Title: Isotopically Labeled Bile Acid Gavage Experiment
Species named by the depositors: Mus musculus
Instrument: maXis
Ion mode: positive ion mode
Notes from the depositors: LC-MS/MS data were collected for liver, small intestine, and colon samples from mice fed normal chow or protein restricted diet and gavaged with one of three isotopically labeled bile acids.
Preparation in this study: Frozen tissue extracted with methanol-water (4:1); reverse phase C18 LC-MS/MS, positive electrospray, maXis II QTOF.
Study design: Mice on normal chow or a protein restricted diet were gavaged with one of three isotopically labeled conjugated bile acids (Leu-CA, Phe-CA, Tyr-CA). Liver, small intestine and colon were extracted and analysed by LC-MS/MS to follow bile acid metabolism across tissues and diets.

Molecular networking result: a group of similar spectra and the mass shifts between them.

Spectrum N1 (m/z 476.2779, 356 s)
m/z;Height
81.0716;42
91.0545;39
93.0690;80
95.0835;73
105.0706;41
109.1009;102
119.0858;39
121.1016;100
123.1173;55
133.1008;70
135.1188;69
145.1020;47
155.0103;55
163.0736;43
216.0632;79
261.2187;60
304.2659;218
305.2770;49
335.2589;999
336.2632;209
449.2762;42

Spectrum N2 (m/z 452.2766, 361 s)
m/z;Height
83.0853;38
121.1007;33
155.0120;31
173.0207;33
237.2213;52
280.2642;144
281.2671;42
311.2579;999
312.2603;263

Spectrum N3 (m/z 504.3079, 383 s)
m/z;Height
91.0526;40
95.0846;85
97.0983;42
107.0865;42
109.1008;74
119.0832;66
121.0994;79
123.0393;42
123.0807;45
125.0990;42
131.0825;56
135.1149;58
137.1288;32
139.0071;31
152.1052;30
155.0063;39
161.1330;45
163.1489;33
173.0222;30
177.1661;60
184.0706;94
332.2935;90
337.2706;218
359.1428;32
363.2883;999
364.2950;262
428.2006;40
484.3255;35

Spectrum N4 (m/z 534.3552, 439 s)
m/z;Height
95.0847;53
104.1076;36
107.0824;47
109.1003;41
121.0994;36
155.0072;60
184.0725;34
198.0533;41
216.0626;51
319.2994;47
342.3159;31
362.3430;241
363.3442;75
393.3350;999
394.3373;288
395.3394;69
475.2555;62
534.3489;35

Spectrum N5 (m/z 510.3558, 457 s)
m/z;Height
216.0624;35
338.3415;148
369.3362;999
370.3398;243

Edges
N5 vs N2: delta m/z 58.0793, +C4H10
N4 vs N2: delta m/z 82.0786, +C6H10
N1 vs N2: delta m/z 24.0014, +C2
N3 vs N2: delta m/z 52.0313, +C4H4

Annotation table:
N2: Level 3: LPE 16:1 | C21H42NO7P | [M+H]+.
N5: Fragments: 369.3362 C23H45O3+, 338.3415 C22H44NO+. [M+H]+ of LPE 20:0, C25H52NO7P (rule-based lipid annotation).
N4: Main product ions: 216.0626 C12H10NO3+, 95.0847 C7H11+. Lipid: LPE 22:2 (C27H52NO7P, [M+H]+). The chain is known only by its carbons and double bonds.
N1: Fragments are those of a lysophosphatidylethanolamine. Mass fits LPE 18:3, C23H42NO7P, as [M+H]+.
N3: Fragment formulas: 364.2950 C19H43NO3P+, 363.2883 C23H39O3+, 332.2935 C22H38NO+, 123.0807 C8H11O+, 109.1008 C8H13+, 95.0846 C7H11+. Formula only (level 4): ion C25H47NO7P+; adduct uncertain.
